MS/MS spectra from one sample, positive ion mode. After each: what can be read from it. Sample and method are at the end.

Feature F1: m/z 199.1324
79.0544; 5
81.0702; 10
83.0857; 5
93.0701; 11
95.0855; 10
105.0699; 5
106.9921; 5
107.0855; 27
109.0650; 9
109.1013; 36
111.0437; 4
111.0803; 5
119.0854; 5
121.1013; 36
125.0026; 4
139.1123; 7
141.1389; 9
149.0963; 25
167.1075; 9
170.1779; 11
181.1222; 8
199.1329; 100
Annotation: Ion formula C11H19O3+; adduct and structure open. RT 483 s.
Peaks: m/z 199.1329 C11H19O3+ precursor; m/z 181.1222 C11H17O2+ (loss of H2O); m/z 167.1075 C10H15O2+ (loss of CH4O); m/z 149.0963 C10H13O+ (loss of CH6O2); m/z 139.1123 C9H15O+ (loss of C2H4O2); m/z 121.1013 C9H13+ (loss of C2H6O3); m/z 119.0854 C9H11+ (loss of C2H8O3); m/z 111.0803 C7H11O+ (loss of C4H8O2); m/z 111.0437 C6H7O2+ (loss of C5H12O); m/z 109.1013 C8H13+ (loss of C3H6O3); m/z 109.0650 C7H9O+ (loss of C4H10O2); m/z 107.0855 C8H11+ (loss of C3H8O3); m/z 105.0699 C8H9+ (loss of C3H10O3); m/z 95.0855 C7H11+; m/z 93.0701 C7H9+; m/z 83.0857 C6H11+; m/z 81.0702 C6H9+; m/z 79.0544 C6H7+

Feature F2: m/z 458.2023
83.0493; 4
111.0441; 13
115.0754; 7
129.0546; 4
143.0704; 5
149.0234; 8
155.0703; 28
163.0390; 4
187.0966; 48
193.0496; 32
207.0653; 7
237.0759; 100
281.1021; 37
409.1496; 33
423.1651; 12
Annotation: Ion C21H32NO10+, likely [M+NH4]+ of C21H28O10; structure open. RT 485 s.
Peaks: m/z 423.1651 C21H27O9+ (loss of H2O + NH3); m/z 409.1496 C20H25O9+ (loss of CH7NO); m/z 281.1021 C14H17O6+; m/z 237.0759 C12H13O5+; m/z 207.0653 C11H11O4+; m/z 193.0496 C10H9O4+; m/z 187.0966 C9H15O4+; m/z 155.0703 C8H11O3+; m/z 149.0234 C8H5O3+; m/z 143.0704 C7H11O3+; m/z 115.0754 C6H11O2+; m/z 111.0441 C6H7O2+

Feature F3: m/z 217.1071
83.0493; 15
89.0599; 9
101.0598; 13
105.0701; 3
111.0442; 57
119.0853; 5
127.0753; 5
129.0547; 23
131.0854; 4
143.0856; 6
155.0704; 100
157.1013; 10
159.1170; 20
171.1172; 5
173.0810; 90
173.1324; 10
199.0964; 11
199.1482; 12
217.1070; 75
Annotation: Ion formula C10H17O5+; adduct and structure open. RT 486 s.
Peaks: m/z 217.1070 C10H17O5+ precursor; m/z 199.0964 C10H15O4+ (loss of H2O); m/z 173.0810 C8H13O4+ (loss of C2H4O); m/z 155.0704 C8H11O3+ (loss of C2H6O2); m/z 129.0547 C6H9O3+ (loss of C4H8O2); m/z 127.0753 C7H11O2+ (loss of C3H6O3); m/z 119.0853 C9H11+ (loss of CH6O5); m/z 111.0442 C6H7O2+; m/z 101.0598 C5H9O2+; m/z 89.0599 C4H9O2+; m/z 83.0493 C5H7O+

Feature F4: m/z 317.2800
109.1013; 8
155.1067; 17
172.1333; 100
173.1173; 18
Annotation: Ion formula probably C17H37N2O3+. Another ion of the same compound would help confirm this. RT 487 s.
Peaks: m/z 173.1173 C9H17O3+; m/z 172.1333 C9H18NO2+; m/z 155.1067 C9H15O2+; m/z 109.1013 C8H13+

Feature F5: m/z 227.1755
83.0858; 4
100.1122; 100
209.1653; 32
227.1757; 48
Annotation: Ion formula C12H23N2O2+; adduct and structure open. RT 490 s.
Peaks: m/z 227.1757 C12H23N2O2+ precursor; m/z 209.1653 C12H21N2O+ (loss of H2O); m/z 100.1122 C6H14N+; m/z 83.0858 C6H11+

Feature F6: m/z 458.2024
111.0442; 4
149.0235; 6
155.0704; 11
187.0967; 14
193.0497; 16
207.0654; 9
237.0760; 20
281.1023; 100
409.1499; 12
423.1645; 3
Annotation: Ion C21H32NO10+, likely [M+NH4]+ of C21H28O10; structure open. RT 492 s.
Peaks: m/z 409.1499 C20H25O9+ (loss of CH7NO); m/z 281.1023 C14H17O6+; m/z 237.0760 C12H13O5+; m/z 207.0654 C11H11O4+; m/z 193.0497 C10H9O4+; m/z 187.0967 C9H15O4+; m/z 155.0704 C8H11O3+; m/z 149.0235 C8H5O3+; m/z 111.0442 C6H7O2+

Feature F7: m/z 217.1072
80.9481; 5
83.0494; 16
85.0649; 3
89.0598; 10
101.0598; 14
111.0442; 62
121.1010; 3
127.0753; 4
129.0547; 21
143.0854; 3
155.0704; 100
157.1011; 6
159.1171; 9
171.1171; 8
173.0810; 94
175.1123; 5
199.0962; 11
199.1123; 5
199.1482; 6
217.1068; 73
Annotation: Ion formula C10H17O5+; adduct and structure open. RT 493 s.
Peaks: m/z 217.1068 C10H17O5+ precursor; m/z 199.0962 C10H15O4+ (loss of H2O); m/z 173.0810 C8H13O4+ (loss of C2H4O); m/z 155.0704 C8H11O3+ (loss of C2H6O2); m/z 129.0547 C6H9O3+ (loss of C4H8O2); m/z 127.0753 C7H11O2+ (loss of C3H6O3); m/z 111.0442 C6H7O2+; m/z 101.0598 C5H9O2+; m/z 89.0598 C4H9O2+; m/z 83.0494 C5H7O+

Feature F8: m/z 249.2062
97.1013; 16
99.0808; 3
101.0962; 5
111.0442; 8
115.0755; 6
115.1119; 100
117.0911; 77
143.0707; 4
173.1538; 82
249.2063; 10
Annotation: Ion C13H29O4+, likely [M+H]+ of C13H28O4; structure open. Likely class: Organooxygen compounds. RT 493 s.
Peaks: m/z 249.2063 C13H29O4+ precursor; m/z 173.1538 C10H21O2+ (loss of C3H8O2); m/z 117.0911 C6H13O2+; m/z 115.1119 C7H15O+; m/z 115.0755 C6H11O2+; m/z 101.0962 C6H13O+; m/z 97.1013 C7H13+

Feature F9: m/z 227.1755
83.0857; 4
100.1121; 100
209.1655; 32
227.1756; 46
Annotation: Ion formula C12H23N2O2+; adduct and structure open. RT 495 s.
Peaks: m/z 227.1756 C12H23N2O2+ precursor; m/z 209.1655 C12H21N2O+ (loss of H2O); m/z 100.1121 C6H14N+; m/z 83.0857 C6H11+

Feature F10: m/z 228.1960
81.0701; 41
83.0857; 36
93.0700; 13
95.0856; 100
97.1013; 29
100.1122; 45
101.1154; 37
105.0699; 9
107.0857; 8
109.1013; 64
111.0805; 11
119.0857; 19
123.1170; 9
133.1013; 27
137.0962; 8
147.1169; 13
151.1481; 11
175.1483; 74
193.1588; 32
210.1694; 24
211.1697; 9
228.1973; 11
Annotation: Ion formula C13H26NO2+; adduct and structure open. Likely class: Fatty Acyls. RT 496 s.
Peaks: m/z 228.1973 C13H26NO2+ precursor; m/z 211.1697 C13H23O2+ (loss of NH3); m/z 193.1588 C13H21O+ (loss of H2O + NH3); m/z 175.1483 C13H19+ (loss of 2 H2O + NH3); m/z 151.1481 C11H19+ (loss of C2H7NO2); m/z 147.1169 C11H15+ (loss of C2H11NO2); m/z 133.1013 C10H13+ (loss of C3H13NO2); m/z 123.1170 C9H15+; m/z 119.0857 C9H11+; m/z 111.0805 C7H11O+; m/z 109.1013 C8H13+; m/z 107.0857 C8H11+; m/z 105.0699 C8H9+; m/z 100.1122 C6H14N+; m/z 97.1013 C7H13+; m/z 95.0856 C7H11+; m/z 93.0700 C7H9+; m/z 83.0857 C6H11+; m/z 81.0701 C6H9+

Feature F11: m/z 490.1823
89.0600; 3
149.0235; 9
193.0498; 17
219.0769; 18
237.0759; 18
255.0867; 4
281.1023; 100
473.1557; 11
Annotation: Precursor ion composition C23H28N3O9+; no structure assigned. RT 499 s.
Peaks: m/z 473.1557 C23H25N2O9+ (loss of NH3); m/z 281.1023 C14H17O6+; m/z 255.0867 C12H15O6+; m/z 237.0759 C12H13O5+; m/z 219.0769 C11H11N2O3+; m/z 193.0498 C10H9O4+; m/z 149.0235 C8H5O3+

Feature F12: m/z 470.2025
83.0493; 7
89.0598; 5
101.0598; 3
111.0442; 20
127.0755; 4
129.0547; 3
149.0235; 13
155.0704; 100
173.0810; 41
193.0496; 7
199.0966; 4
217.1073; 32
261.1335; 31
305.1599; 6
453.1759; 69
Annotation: Ion C22H32NO10+, likely [M+NH4]+ of C22H28O10; structure open. Likely class: Carboxylic acids and derivatives. RT 500 s.
Chance of each structure for C22H28O10 [M+NH4]+: O=C1CCCCC(=O)OCCOCCOC(=O)c2ccccc2C(=O)OCCOCCO1, p=43%; O=C1CCCCC(=O)OCCOCCOC(=O)c2cccc(c2)C(=O)OCCOCCO1, p=5%; O=C1CCCCC(=O)OCCOC(=O)c2ccccc2C(=O)OCCOCCOCCO1 (in silico), p=4%; none of these, p=48%
Peaks: m/z 453.1759 C22H29O10+ (loss of NH3); m/z 305.1599 C14H25O7+; m/z 261.1335 C12H21O6+; m/z 217.1073 C10H17O5+; m/z 193.0496 C10H9O4+; m/z 173.0810 C8H13O4+; m/z 155.0704 C8H11O3+; m/z 149.0235 C8H5O3+; m/z 111.0442 C6H7O2+; m/z 89.0598 C4H9O2+; m/z 83.0493 C5H7O+

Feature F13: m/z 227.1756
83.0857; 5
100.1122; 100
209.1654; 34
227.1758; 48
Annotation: Ion formula C12H23N2O2+; adduct and structure open. RT 502 s.
Peaks: m/z 227.1758 C12H23N2O2+ precursor; m/z 209.1654 C12H21N2O+ (loss of H2O); m/z 100.1122 C6H14N+; m/z 83.0857 C6H11+

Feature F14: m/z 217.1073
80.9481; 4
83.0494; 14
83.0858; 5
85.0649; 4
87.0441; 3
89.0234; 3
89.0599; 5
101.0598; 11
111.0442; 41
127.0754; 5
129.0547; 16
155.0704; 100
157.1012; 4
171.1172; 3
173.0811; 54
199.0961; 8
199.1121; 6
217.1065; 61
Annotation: Ion formula C10H17O5+; adduct and structure open. RT 502 s.
Peaks: m/z 217.1065 C10H17O5+ precursor; m/z 199.0961 C10H15O4+ (loss of H2O); m/z 173.0811 C8H13O4+ (loss of C2H4O); m/z 155.0704 C8H11O3+ (loss of C2H6O2); m/z 129.0547 C6H9O3+ (loss of C4H8O2); m/z 127.0754 C7H11O2+ (loss of C3H6O3); m/z 111.0442 C6H7O2+; m/z 101.0598 C5H9O2+; m/z 89.0599 C4H9O2+; m/z 85.0649 C5H9O+; m/z 83.0858 C6H11+; m/z 83.0494 C5H7O+

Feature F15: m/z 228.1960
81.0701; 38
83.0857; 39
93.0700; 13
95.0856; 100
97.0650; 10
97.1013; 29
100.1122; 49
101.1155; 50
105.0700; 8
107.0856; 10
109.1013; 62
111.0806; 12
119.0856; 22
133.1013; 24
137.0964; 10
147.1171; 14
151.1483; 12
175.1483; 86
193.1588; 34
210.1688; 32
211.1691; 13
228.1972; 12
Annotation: Ion formula C13H26NO2+; adduct and structure open. Likely class: Fatty Acyls. RT 503 s.
Peaks: m/z 228.1972 C13H26NO2+ precursor; m/z 211.1691 C13H23O2+ (loss of NH3); m/z 193.1588 C13H21O+ (loss of H2O + NH3); m/z 175.1483 C13H19+ (loss of 2 H2O + NH3); m/z 151.1483 C11H19+ (loss of C2H7NO2); m/z 147.1171 C11H15+ (loss of C2H11NO2); m/z 133.1013 C10H13+ (loss of C3H13NO2); m/z 119.0856 C9H11+; m/z 111.0806 C7H11O+; m/z 109.1013 C8H13+; m/z 107.0856 C8H11+; m/z 105.0700 C8H9+; m/z 100.1122 C6H14N+; m/z 97.1013 C7H13+; m/z 97.0650 C6H9O+; m/z 95.0856 C7H11+; m/z 93.0700 C7H9+; m/z 83.0857 C6H11+; m/z 81.0701 C6H9+

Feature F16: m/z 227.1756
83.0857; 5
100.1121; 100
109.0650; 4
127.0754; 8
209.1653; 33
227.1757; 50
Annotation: Ion formula C12H23N2O2+; adduct and structure open. RT 508 s.
Peaks: m/z 227.1757 C12H23N2O2+ precursor; m/z 209.1653 C12H21N2O+ (loss of H2O); m/z 127.0754 C7H11O2+; m/z 100.1121 C6H14N+; m/z 83.0857 C6H11+

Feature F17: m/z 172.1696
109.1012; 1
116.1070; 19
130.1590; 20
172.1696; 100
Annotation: Ion C10H22NO+, likely [M+H]+ of C10H21NO; structure open. RT 509 s.
Chance of each structure for C10H21NO [M+H]+: N,N-Dibutylacetamide, CCCCN(CCCC)C(C)=O, p=17%; none of these, p=83%
Peaks: m/z 172.1696 C10H22NO+ precursor; m/z 130.1590 C8H20N+ (loss of C2H2O); m/z 116.1070 C6H14NO+ (loss of C4H8)

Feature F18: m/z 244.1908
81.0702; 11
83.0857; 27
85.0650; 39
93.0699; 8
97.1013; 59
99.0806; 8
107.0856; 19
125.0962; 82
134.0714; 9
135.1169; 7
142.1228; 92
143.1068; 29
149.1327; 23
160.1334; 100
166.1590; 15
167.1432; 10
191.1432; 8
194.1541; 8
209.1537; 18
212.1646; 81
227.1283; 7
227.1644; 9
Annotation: Ion formula C13H26NO3+; adduct and structure open. RT 509 s.
Peaks: m/z 227.1644 C13H23O3+ (loss of NH3); m/z 212.1646 C12H22NO2+ (loss of CH4O); m/z 209.1537 C13H21O2+ (loss of H2O + NH3); m/z 194.1541 C12H20NO+ (loss of CH6O2); m/z 191.1432 C13H19O+ (loss of 2 H2O + NH3); m/z 167.1432 C11H19O+ (loss of C2H7NO2); m/z 166.1590 C11H20N+ (loss of C2H6O3); m/z 160.1334 C8H18NO2+ (loss of C5H8O); m/z 149.1327 C11H17+ (loss of C2H9NO3); m/z 143.1068 C8H15O2+; m/z 142.1228 C8H16NO+; m/z 135.1169 C10H15+; m/z 125.0962 C8H13O+; m/z 107.0856 C8H11+; m/z 99.0806 C6H11O+; m/z 97.1013 C7H13+; m/z 93.0699 C7H9+; m/z 85.0650 C5H9O+; m/z 83.0857 C6H11+; m/z 81.0702 C6H9+

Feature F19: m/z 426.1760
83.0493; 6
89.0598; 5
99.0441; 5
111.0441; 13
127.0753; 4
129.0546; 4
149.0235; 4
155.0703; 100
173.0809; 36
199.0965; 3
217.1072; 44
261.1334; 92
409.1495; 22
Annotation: Ion C20H28NO9+, likely [M+NH4]+ of C20H24O9; structure open. Likely class: Carboxylic acids and derivatives. RT 510 s.
Chance of each structure for C20H24O9 [M+NH4]+: O=C1CCCCC(=O)OCCOC(=O)c2ccccc2C(=O)OCCOCCO1, p=42%; O=C1CCCCC(=O)OCCOC(=O)c2cccc(c2)C(=O)OCCOCCO1, p=12%; none of these, p=46%
Peaks: m/z 409.1495 C20H25O9+ (loss of NH3); m/z 261.1334 C12H21O6+; m/z 217.1072 C10H17O5+; m/z 173.0809 C8H13O4+; m/z 155.0703 C8H11O3+; m/z 129.0546 C6H9O3+; m/z 111.0441 C6H7O2+; m/z 99.0441 C5H7O2+; m/z 89.0598 C4H9O2+; m/z 83.0493 C5H7O+

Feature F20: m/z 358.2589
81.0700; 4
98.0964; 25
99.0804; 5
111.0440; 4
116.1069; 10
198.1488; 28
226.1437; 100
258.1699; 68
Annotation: Ion formula probably C19H36NO5+. RT 510 s.
Peaks: m/z 258.1699 C13H24NO4+; m/z 226.1437 C12H20NO3+; m/z 198.1488 C11H20NO2+; m/z 116.1069 C6H14NO+; m/z 99.0804 C6H11O+; m/z 98.0964 C6H12N+; m/z 81.0700 C6H9+

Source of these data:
Source given for the study: environmental samples
Instrument: Q Exactive
Setting: coral reef
Material: reef water dissolved organic matter
Data set: Moorea2021 Diel PearlJam Recharge
